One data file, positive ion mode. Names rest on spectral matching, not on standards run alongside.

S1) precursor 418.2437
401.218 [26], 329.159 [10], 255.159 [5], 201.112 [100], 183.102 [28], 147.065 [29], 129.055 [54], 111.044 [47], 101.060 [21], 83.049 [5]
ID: Composition C20H36NO8+; not identified further. Estimated probability 1.00. Retention 8.5 min.
Annotated peaks: 401.218 C20H33O8+ loss of NH3 | 329.159 C16H25O7+ loss of C4H11NO | 255.159 C14H23O4+ loss of C6H13NO4 | 201.112 C10H17O4+ | 183.102 C10H15O3+ | 147.065 C6H11O4+ | 129.055 C6H9O3+ | 111.044 C6H7O2+ | 101.060 C5H9O2+ | 83.049 C5H7O+

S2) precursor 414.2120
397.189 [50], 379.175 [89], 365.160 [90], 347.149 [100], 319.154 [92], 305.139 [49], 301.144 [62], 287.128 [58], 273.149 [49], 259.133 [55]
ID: Ion C20H32NO8+, likely [M+NH4]+ of C20H28O8; structure open. Estimated probability 0.97. Retention 7.8 min.
Annotated peaks: 379.175 C20H27O7+ loss of H2O + NH3 | 365.160 C19H25O7+ loss of CH7NO | 347.149 C19H23O6+ loss of CH9NO2 | 319.154 C18H23O5+ loss of C2H9NO3 | 305.139 C17H21O5+ loss of C3H11NO3 | 301.144 C18H21O4+ loss of C2H11NO4 | 287.128 C17H19O4+ loss of C3H13NO4 | 273.149 C17H21O3+ loss of C3H11NO5

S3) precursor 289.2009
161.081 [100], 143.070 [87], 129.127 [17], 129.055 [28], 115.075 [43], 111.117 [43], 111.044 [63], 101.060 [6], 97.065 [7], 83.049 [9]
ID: Ion C15H29O5+, likely [M+H]+ of C15H28O5; structure open. Estimated probability 0.99. Retention 8.8 min.
Annotated peaks: 161.081 C7H13O4+ loss of C8H16O | 143.070 C7H11O3+ loss of C8H18O2 | 129.127 C8H17O+ loss of C7H12O4 | 129.055 C6H9O3+ loss of C9H20O2 | 115.075 C6H11O2+ loss of C9H18O3 | 111.117 C8H15+ loss of C7H14O5 | 111.044 C6H7O2+ loss of C9H22O3 | 101.060 C5H9O2+ loss of C10H20O3 | 97.065 C6H9O+ loss of C9H20O4 | 83.049 C5H7O+
Structure candidates for C15H28O5 [M+H]+, most likely first: O=C(O)CCCCCC(=O)OCCCCCCCCO (in silico) (0.09) | COC(=O)CCCCC(=O)OCCCCCCCCO (in silico) (0.06) | something else (0.85)

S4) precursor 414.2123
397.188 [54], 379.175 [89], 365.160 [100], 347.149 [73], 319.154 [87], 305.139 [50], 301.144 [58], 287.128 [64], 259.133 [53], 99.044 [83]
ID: Ion C20H32NO8+, likely [M+NH4]+ of C20H28O8; structure open. Estimated probability 0.97. Retention 8.1 min.
Annotated peaks: 379.175 C20H27O7+ loss of H2O + NH3 | 365.160 C19H25O7+ loss of CH7NO | 347.149 C19H23O6+ loss of CH9NO2 | 319.154 C18H23O5+ loss of C2H9NO3 | 305.139 C17H21O5+ loss of C3H11NO3 | 301.144 C18H21O4+ loss of C2H11NO4 | 287.128 C17H19O4+ loss of C3H13NO4 | 99.044 C5H7O2+

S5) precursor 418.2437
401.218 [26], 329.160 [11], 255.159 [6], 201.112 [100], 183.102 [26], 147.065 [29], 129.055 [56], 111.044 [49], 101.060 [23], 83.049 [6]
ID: Composition C20H36NO8+; not identified further. Estimated probability 1.00. Retention 8.4 min.
Annotated peaks: 401.218 C20H33O8+ loss of NH3 | 329.160 C16H25O7+ loss of C4H11NO | 255.159 C14H23O4+ loss of C6H13NO4 | 201.112 C10H17O4+ | 183.102 C10H15O3+ | 147.065 C6H11O4+ | 129.055 C6H9O3+ | 111.044 C6H7O2+ | 101.060 C5H9O2+ | 83.049 C5H7O+

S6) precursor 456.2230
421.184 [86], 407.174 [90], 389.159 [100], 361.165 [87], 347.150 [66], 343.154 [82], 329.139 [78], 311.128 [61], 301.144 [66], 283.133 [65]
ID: Ion C22H34NO9+, likely [M+NH4]+ of C22H30O9; structure open. Estimated probability 0.96. Retention 7.8 min.
Annotated peaks: 389.159 C21H25O7+ loss of CH9NO2 | 361.165 C20H25O6+ loss of C2H9NO3 | 347.150 C19H23O6+ loss of C3H11NO3 | 343.154 C20H23O5+ loss of C2H11NO4 | 329.139 C19H21O5+ loss of C3H13NO4 | 311.128 C19H19O4+ loss of C3H15NO5

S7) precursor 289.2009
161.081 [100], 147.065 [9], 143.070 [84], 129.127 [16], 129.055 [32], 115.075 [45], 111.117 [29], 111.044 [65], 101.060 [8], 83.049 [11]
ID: Ion C15H29O5+, likely [M+H]+ of C15H28O5; structure open. Estimated probability 0.98. Retention 8.9 min.
Annotated peaks: 161.081 C7H13O4+ loss of C8H16O | 147.065 C6H11O4+ loss of C9H18O | 143.070 C7H11O3+ loss of C8H18O2 | 129.127 C8H17O+ loss of C7H12O4 | 129.055 C6H9O3+ loss of C9H20O2 | 115.075 C6H11O2+ loss of C9H18O3 | 111.117 C8H15+ loss of C7H14O5 | 111.044 C6H7O2+ loss of C9H22O3 | 101.060 C5H9O2+ loss of C10H20O3 | 83.049 C5H7O+
Structure candidates for C15H28O5 [M+H]+, most likely first: O=C(O)CCCCCC(=O)OCCCCCCCCO (in silico) (0.09) | COC(=O)CCCCC(=O)OCCCCCCCCO (in silico) (0.06) | something else (0.85)

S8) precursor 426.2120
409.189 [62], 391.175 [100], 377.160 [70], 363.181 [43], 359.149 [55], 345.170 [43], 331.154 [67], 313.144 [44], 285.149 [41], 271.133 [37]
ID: Ion C21H32NO8+, likely [M+NH4]+ of C21H28O8; structure open. Estimated probability 0.97. Retention 7.5 min.
Annotated peaks: 391.175 C21H27O7+ loss of H2O + NH3 | 377.160 C20H25O7+ loss of CH7NO | 363.181 C20H27O6+ loss of CH5NO2 | 359.149 C20H23O6+ loss of CH9NO2 | 345.170 C20H25O5+ loss of CH7NO3 | 331.154 C19H23O5+ loss of C2H9NO3 | 313.144 C19H21O4+ loss of C2H11NO4 | 285.149 C18H21O3+ loss of C3H11NO5

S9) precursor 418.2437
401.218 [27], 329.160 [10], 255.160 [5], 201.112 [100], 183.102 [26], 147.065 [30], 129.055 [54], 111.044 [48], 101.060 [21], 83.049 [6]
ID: Tentative: (AA-BD)2 cylic (C20H32O8, [M+NH4]+), C1(=O)CCCCC(=O)OCCCCOC(=O)CCCCC(=O)OCCCCO1, or a close isomer. Retention 8.7 min.
Annotated peaks: 401.218 C20H33O8+ loss of NH3 | 255.160 C14H23O4+ loss of C6H13NO4 | 201.112 C10H17O4+ | 183.102 C10H15O3+ | 147.065 C6H11O4+ | 129.055 C6H9O3+ | 111.044 C6H7O2+ | 101.060 C5H9O2+ | 83.049 C5H7O+

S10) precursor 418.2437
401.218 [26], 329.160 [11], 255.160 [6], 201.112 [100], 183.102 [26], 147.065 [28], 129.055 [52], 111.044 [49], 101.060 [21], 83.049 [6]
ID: Composition C20H36NO8+; not identified further. Estimated probability 1.00. Retention 7.7 min.
Annotated peaks: 401.218 C20H33O8+ loss of NH3 | 329.160 C16H25O7+ loss of C4H11NO | 255.160 C14H23O4+ loss of C6H13NO4 | 201.112 C10H17O4+ | 183.102 C10H15O3+ | 147.065 C6H11O4+ | 129.055 C6H9O3+ | 111.044 C6H7O2+ | 101.060 C5H9O2+ | 83.049 C5H7O+

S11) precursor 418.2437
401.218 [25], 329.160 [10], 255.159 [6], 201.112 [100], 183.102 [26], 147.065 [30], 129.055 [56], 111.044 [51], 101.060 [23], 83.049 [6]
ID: Composition C20H36NO8+; not identified further. Estimated probability 1.00. Retention 8.2 min.
Annotated peaks: 401.218 C20H33O8+ loss of NH3 | 329.160 C16H25O7+ loss of C4H11NO | 255.159 C14H23O4+ loss of C6H13NO4 | 201.112 C10H17O4+ | 183.102 C10H15O3+ | 147.065 C6H11O4+ | 129.055 C6H9O3+ | 111.044 C6H7O2+ | 101.060 C5H9O2+ | 83.049 C5H7O+

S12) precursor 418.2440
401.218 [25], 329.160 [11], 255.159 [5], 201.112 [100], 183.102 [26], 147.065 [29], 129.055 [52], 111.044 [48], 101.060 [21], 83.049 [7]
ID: Composition C20H36NO8+; not identified further. Estimated probability 1.00. Retention 7.8 min.
Annotated peaks: 401.218 C20H33O8+ loss of NH3 | 329.160 C16H25O7+ loss of C4H11NO | 255.159 C14H23O4+ loss of C6H13NO4 | 201.112 C10H17O4+ | 183.102 C10H15O3+ | 147.065 C6H11O4+ | 129.055 C6H9O3+ | 111.044 C6H7O2+ | 101.060 C5H9O2+ | 83.049 C5H7O+

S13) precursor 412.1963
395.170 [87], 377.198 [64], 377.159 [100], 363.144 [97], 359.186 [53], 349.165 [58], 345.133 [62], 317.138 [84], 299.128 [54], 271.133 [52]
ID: Ion C20H30NO8+, likely [M+NH4]+ of C20H26O8; structure open. Estimated probability 0.98. Retention 7.5 min.
Annotated peaks: 395.170 C20H27O8+ loss of NH3 | 377.159 C20H25O7+ loss of H2O + NH3 | 363.144 C19H23O7+ loss of CH7NO | 349.165 C19H25O6+ loss of CH5NO2 | 345.133 C19H21O6+ loss of CH9NO2 | 317.138 C18H21O5+ loss of C2H9NO3 | 299.128 C18H19O4+ loss of C2H11NO4 | 271.133 C17H19O3+ loss of C3H11NO5

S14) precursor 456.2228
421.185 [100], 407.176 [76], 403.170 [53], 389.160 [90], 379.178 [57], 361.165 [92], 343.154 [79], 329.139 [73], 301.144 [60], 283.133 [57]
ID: Ion C22H34NO9+, likely [M+NH4]+ of C22H30O9; structure open. Estimated probability 0.94. Retention 7.6 min.
Annotated peaks: 421.185 C22H29O8+ loss of H2O + NH3 | 389.160 C21H25O7+ loss of CH9NO2 | 361.165 C20H25O6+ loss of C2H9NO3 | 343.154 C20H23O5+ loss of C2H11NO4 | 329.139 C19H21O5+ loss of C3H13NO4

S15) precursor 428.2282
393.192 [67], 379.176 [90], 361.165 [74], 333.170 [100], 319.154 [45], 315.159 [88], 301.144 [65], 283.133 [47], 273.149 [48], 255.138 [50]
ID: Ion C21H34NO8+, likely [M+NH4]+ of C21H30O8; structure open. Estimated probability 0.96. Retention 8.4 min.
Annotated peaks: 393.192 C21H29O7+ loss of H2O + NH3 | 379.176 C20H27O7+ loss of CH7NO | 361.165 C20H25O6+ loss of CH9NO2 | 333.170 C19H25O5+ loss of C2H9NO3 | 319.154 C18H23O5+ loss of C3H11NO3 | 315.159 C19H23O4+ loss of C2H11NO4 | 301.144 C18H21O4+ loss of C3H13NO4 | 283.133 C18H19O3+ loss of C3H15NO5

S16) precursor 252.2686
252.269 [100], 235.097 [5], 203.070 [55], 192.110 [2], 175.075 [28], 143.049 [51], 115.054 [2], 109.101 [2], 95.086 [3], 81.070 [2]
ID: Not annotated. Retention 8.6 min.

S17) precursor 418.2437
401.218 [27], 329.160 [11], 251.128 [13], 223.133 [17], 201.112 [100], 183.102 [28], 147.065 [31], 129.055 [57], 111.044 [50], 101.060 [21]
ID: Composition C20H36NO8+; not identified further. Estimated probability 1.00. Retention 7.5 min.
Annotated peaks: 401.218 C20H33O8+ loss of NH3 | 329.160 C16H25O7+ loss of C4H11NO | 223.133 C13H19O3+ loss of C7H17NO5 | 201.112 C10H17O4+ | 183.102 C10H15O3+ | 147.065 C6H11O4+ | 129.055 C6H9O3+ | 111.044 C6H7O2+ | 101.060 C5H9O2+

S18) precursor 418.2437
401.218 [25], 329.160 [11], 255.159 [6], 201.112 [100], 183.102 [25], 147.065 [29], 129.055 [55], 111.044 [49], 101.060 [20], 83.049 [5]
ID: Composition C20H36NO8+; not identified further. Estimated probability 1.00. Retention 8.6 min.
Annotated peaks: 401.218 C20H33O8+ loss of NH3 | 329.160 C16H25O7+ loss of C4H11NO | 255.159 C14H23O4+ loss of C6H13NO4 | 201.112 C10H17O4+ | 183.102 C10H15O3+ | 147.065 C6H11O4+ | 129.055 C6H9O3+ | 111.044 C6H7O2+ | 101.060 C5H9O2+ | 83.049 C5H7O+

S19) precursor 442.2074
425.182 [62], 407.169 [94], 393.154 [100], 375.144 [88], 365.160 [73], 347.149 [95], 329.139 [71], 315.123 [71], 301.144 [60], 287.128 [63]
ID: Ion C21H32NO9+, likely [M+NH4]+ of C21H28O9; structure open. Estimated probability 0.97. Retention 7.6 min.
Annotated peaks: 425.182 C21H29O9+ loss of NH3 | 407.169 C21H27O8+ loss of H2O + NH3 | 393.154 C20H25O8+ loss of CH7NO | 375.144 C20H23O7+ loss of CH9NO2 | 365.160 C19H25O7+ loss of C2H7NO2 | 347.149 C19H23O6+ loss of C2H9NO3 | 329.139 C19H21O5+ loss of C2H11NO4 | 315.123 C18H19O5+ loss of C3H13NO4 | 301.144 C18H21O4+ loss of C3H11NO5

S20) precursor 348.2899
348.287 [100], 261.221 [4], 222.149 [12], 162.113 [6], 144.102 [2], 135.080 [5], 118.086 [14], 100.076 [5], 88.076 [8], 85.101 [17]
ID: No confident match or formula. Retention 9.2 min.

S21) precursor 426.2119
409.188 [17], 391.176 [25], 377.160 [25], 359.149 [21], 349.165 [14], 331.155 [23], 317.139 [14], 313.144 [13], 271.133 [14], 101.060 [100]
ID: Ion C21H32NO8+, likely [M+NH4]+ of C21H28O8; structure open. Estimated probability 0.99. Retention 8.1 min.
Annotated peaks: 391.176 C21H27O7+ loss of H2O + NH3 | 377.160 C20H25O7+ loss of CH7NO | 359.149 C20H23O6+ loss of CH9NO2 | 349.165 C19H25O6+ loss of C2H7NO2 | 331.155 C19H23O5+ loss of C2H9NO3 | 317.139 C18H21O5+ loss of C3H11NO3 | 313.144 C19H21O4+ loss of C2H11NO4 | 101.060 C5H9O2+

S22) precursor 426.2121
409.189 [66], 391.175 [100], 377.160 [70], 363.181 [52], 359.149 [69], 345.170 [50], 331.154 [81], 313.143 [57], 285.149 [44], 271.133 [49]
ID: Ion C21H32NO8+, likely [M+NH4]+ of C21H28O8; structure open. Estimated probability 0.96. Retention 7.6 min.
Annotated peaks: 391.175 C21H27O7+ loss of H2O + NH3 | 377.160 C20H25O7+ loss of CH7NO | 363.181 C20H27O6+ loss of CH5NO2 | 359.149 C20H23O6+ loss of CH9NO2 | 345.170 C20H25O5+ loss of CH7NO3 | 331.154 C19H23O5+ loss of C2H9NO3 | 313.143 C19H21O4+ loss of C2H11NO4 | 285.149 C18H21O3+ loss of C3H11NO5

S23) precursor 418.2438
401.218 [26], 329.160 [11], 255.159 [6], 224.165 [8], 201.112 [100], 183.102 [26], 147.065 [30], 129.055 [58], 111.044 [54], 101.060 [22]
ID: Composition C20H36NO8+; not identified further. Estimated probability 1.00. Retention 8.0 min.
Annotated peaks: 401.218 C20H33O8+ loss of NH3 | 329.160 C16H25O7+ loss of C4H11NO | 255.159 C14H23O4+ loss of C6H13NO4 | 224.165 C13H22NO2+ loss of C7H14O6 | 201.112 C10H17O4+ | 183.102 C10H15O3+ | 147.065 C6H11O4+ | 129.055 C6H9O3+ | 111.044 C6H7O2+ | 101.060 C5H9O2+

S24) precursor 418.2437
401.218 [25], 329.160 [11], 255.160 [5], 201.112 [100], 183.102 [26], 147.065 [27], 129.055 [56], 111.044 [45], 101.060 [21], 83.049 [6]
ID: Formula C20H32O8, ion [M+NH4]+. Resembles (AA-BD)2 cylic (O=C1CCCCC(=O)OCCCCOC(=O)CCCCC(=O)OCCCCO1) but not peak for peak; possibly an isomer. Retention 9.1 min.
Annotated peaks: 401.218 C20H33O8+ loss of NH3 | 255.160 C14H23O4+ loss of C6H13NO4 | 201.112 C10H17O4+ | 183.102 C10H15O3+ | 147.065 C6H11O4+ | 129.055 C6H9O3+ | 111.044 C6H7O2+ | 101.060 C5H9O2+ | 83.049 C5H7O+

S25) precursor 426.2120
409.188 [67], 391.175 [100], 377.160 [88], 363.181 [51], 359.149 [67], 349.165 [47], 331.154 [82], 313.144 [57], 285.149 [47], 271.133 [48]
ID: Ion C21H32NO8+, likely [M+NH4]+ of C21H28O8; structure open. Estimated probability 0.95. Retention 7.7 min.
Annotated peaks: 391.175 C21H27O7+ loss of H2O + NH3 | 377.160 C20H25O7+ loss of CH7NO | 363.181 C20H27O6+ loss of CH5NO2 | 359.149 C20H23O6+ loss of CH9NO2 | 349.165 C19H25O6+ loss of C2H7NO2 | 331.154 C19H23O5+ loss of C2H9NO3 | 313.144 C19H21O4+ loss of C2H11NO4 | 285.149 C18H21O3+ loss of C3H11NO5

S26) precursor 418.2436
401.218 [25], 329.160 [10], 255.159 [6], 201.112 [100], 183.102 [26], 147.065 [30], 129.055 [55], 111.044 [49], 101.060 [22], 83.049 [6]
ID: Composition C20H36NO8+; not identified further. Estimated probability 1.00. Retention 8.1 min.
Annotated peaks: 401.218 C20H33O8+ loss of NH3 | 329.160 C16H25O7+ loss of C4H11NO | 255.159 C14H23O4+ loss of C6H13NO4 | 201.112 C10H17O4+ | 183.102 C10H15O3+ | 147.065 C6H11O4+ | 129.055 C6H9O3+ | 111.044 C6H7O2+ | 101.060 C5H9O2+ | 83.049 C5H7O+

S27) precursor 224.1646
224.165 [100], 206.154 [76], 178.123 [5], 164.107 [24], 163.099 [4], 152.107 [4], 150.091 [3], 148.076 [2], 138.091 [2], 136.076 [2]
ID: Ion C13H22NO2+, likely [M+H]+ of C13H21NO2; structure open. Estimated probability 0.85. Retention 8.4 min.
Annotated peaks: 224.165 C13H22NO2+ (precursor) | 206.154 C13H20NO+ loss of H2O | 178.123 C11H16NO+ loss of C2H6O | 164.107 C10H14NO+ loss of C3H8O | 152.107 C9H14NO+ loss of C4H8O

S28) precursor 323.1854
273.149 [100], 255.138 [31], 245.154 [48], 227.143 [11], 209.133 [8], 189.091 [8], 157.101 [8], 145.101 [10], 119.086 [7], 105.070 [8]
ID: Ion C18H27O5+, likely [M+H]+ of C18H26O5; structure open. Estimated probability 0.89. Retention 8.2 min.
Annotated peaks: 273.149 C17H21O3+ loss of CH6O2 | 255.138 C17H19O2+ loss of CH8O3 | 245.154 C16H21O2+ loss of C2H6O3 | 227.143 C16H19O+ loss of C2H8O4 | 209.133 C16H17+ loss of C2H10O5 | 189.091 C12H13O2+ loss of C6H14O3 | 157.101 C12H13+ loss of C6H14O5 | 145.101 C11H13+ loss of C7H14O5 | 119.086 C9H11+ | 105.070 C8H9+

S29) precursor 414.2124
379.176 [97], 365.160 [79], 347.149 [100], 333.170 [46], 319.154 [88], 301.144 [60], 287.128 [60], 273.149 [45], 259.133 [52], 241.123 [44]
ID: Ion C20H32NO8+, likely [M+NH4]+ of C20H28O8; structure open. Estimated probability 0.99. Retention 7.6 min.
Annotated peaks: 379.176 C20H27O7+ loss of H2O + NH3 | 365.160 C19H25O7+ loss of CH7NO | 347.149 C19H23O6+ loss of CH9NO2 | 333.170 C19H25O5+ loss of CH7NO3 | 319.154 C18H23O5+ loss of C2H9NO3 | 301.144 C18H21O4+ loss of C2H11NO4 | 287.128 C17H19O4+ loss of C3H13NO4 | 273.149 C17H21O3+ loss of C3H11NO5

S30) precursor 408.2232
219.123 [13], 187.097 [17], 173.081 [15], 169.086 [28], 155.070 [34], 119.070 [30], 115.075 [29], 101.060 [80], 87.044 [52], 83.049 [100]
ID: Ion C18H34NO9+, likely [M+NH4]+ of C18H30O9; structure open. Likely class: Carboxylic acids and derivatives. Estimated probability 1.00. Retention 8.4 min.
Annotated peaks: 219.123 C10H19O5+ loss of C8H15NO4 | 187.097 C9H15O4+ | 173.081 C8H13O4+ | 169.086 C9H13O3+ | 155.070 C8H11O3+ | 119.070 C5H11O3+ | 115.075 C6H11O2+ | 101.060 C5H9O2+ | 87.044 C4H7O2+ | 83.049 C5H7O+

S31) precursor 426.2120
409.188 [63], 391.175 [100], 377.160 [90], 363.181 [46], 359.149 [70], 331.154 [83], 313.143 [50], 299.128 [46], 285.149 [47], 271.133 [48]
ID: Ion C21H32NO8+, likely [M+NH4]+ of C21H28O8; structure open. Estimated probability 0.95. Retention 7.9 min.
Annotated peaks: 391.175 C21H27O7+ loss of H2O + NH3 | 377.160 C20H25O7+ loss of CH7NO | 363.181 C20H27O6+ loss of CH5NO2 | 359.149 C20H23O6+ loss of CH9NO2 | 331.154 C19H23O5+ loss of C2H9NO3 | 313.143 C19H21O4+ loss of C2H11NO4 | 299.128 C18H19O4+ loss of C3H13NO4 | 285.149 C18H21O3+ loss of C3H11NO5

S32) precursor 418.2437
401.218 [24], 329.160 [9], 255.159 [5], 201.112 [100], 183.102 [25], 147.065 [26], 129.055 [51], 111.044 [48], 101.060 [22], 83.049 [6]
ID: Composition C20H36NO8+; not identified further. Estimated probability 1.00. Retention 7.9 min.
Annotated peaks: 401.218 C20H33O8+ loss of NH3 | 329.160 C16H25O7+ loss of C4H11NO | 255.159 C14H23O4+ loss of C6H13NO4 | 201.112 C10H17O4+ | 183.102 C10H15O3+ | 147.065 C6H11O4+ | 129.055 C6H9O3+ | 111.044 C6H7O2+ | 101.060 C5H9O2+ | 83.049 C5H7O+

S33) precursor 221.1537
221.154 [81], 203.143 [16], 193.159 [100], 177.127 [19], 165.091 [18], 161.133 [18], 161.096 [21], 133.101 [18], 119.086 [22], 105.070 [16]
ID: Composition C14H21O2+; not identified further. Estimated probability 1.00. Retention 8.2 min.
Annotated peaks: 221.154 C14H21O2+ (precursor) | 203.143 C14H19O+ loss of H2O | 193.159 C13H21O+ loss of CO | 177.127 C12H17O+ loss of C2H4O | 165.091 C10H13O2+ loss of C4H8 | 161.133 C12H17+ loss of C2H4O2 | 161.096 C11H13O+ loss of C3H8O | 133.101 C10H13+ loss of C4H8O2 | 119.086 C9H11+ loss of C5H10O2 | 105.070 C8H9+ loss of C6H12O2

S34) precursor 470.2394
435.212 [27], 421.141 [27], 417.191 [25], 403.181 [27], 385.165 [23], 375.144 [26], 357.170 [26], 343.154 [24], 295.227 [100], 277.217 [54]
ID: Ion C23H36NO9+, likely [M+NH4]+ of C23H32O9; structure open. Estimated probability 0.90. Retention 7.5 min.
Annotated peaks: 417.191 C23H29O7+ loss of 2 H2O + NH3 | 385.165 C22H25O6+ loss of CH11NO3 | 375.144 C20H23O7+ loss of C3H13NO2 | 357.170 C21H25O5+ loss of C2H11NO4 | 343.154 C20H23O5+ loss of C3H13NO4 | 295.227 C18H31O3+ loss of C5H5NO6 | 277.217 C18H29O2+ loss of C5H7NO7

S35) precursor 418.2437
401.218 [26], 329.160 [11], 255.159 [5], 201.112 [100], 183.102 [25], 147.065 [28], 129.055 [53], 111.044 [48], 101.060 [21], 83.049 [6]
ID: Tentative: (AA-BD)2 cylic (C20H32O8, [M+NH4]+), O=C1CCCCC(=O)OCCCCOC(=O)CCCCC(=O)OCCCCO1, or a close isomer. Retention 9.0 min.
Annotated peaks: 401.218 C20H33O8+ loss of NH3 | 255.159 C14H23O4+ loss of C6H13NO4 | 201.112 C10H17O4+ | 183.102 C10H15O3+ | 147.065 C6H11O4+ | 129.055 C6H9O3+ | 111.044 C6H7O2+ | 101.060 C5H9O2+ | 83.049 C5H7O+

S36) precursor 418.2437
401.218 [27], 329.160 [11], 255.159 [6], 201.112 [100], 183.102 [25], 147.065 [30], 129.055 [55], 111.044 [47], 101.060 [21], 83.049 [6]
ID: Level 3: C20H32O8 | [M+NH4]+ | (AA-BD)2 cylic or isomer | O=C1CCCCC(=O)OCCCCOC(=O)CCCCC(=O)OCCCCO1. Retention 8.8 min.
Annotated peaks: 401.218 C20H33O8+ loss of NH3 | 255.159 C14H23O4+ loss of C6H13NO4 | 201.112 C10H17O4+ | 183.102 C10H15O3+ | 147.065 C6H11O4+ | 129.055 C6H9O3+ | 111.044 C6H7O2+ | 101.060 C5H9O2+ | 83.049 C5H7O+

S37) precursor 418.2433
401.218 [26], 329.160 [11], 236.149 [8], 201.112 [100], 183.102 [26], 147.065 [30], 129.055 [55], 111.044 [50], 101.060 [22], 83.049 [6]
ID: Composition C20H36NO8+; not identified further. Estimated probability 1.00. Retention 9.3 min.
Annotated peaks: 401.218 C20H33O8+ loss of NH3 | 329.160 C16H25O7+ loss of C4H11NO | 236.149 C10H22NO5+ loss of C10H14O3 | 201.112 C10H17O4+ | 183.102 C10H15O3+ | 147.065 C6H11O4+ | 129.055 C6H9O3+ | 111.044 C6H7O2+ | 101.060 C5H9O2+ | 83.049 C5H7O+

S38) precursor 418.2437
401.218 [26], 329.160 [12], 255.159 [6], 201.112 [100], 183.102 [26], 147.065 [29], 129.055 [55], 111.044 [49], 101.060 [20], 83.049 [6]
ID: Composition C20H36NO8+; not identified further. Estimated probability 1.00. Retention 7.6 min.
Annotated peaks: 401.218 C20H33O8+ loss of NH3 | 329.160 C16H25O7+ loss of C4H11NO | 255.159 C14H23O4+ loss of C6H13NO4 | 201.112 C10H17O4+ | 183.102 C10H15O3+ | 147.065 C6H11O4+ | 129.055 C6H9O3+ | 111.044 C6H7O2+ | 101.060 C5H9O2+ | 83.049 C5H7O+

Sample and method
Source given for the study: environmental samples
Instrument: Q Exactive
Preparation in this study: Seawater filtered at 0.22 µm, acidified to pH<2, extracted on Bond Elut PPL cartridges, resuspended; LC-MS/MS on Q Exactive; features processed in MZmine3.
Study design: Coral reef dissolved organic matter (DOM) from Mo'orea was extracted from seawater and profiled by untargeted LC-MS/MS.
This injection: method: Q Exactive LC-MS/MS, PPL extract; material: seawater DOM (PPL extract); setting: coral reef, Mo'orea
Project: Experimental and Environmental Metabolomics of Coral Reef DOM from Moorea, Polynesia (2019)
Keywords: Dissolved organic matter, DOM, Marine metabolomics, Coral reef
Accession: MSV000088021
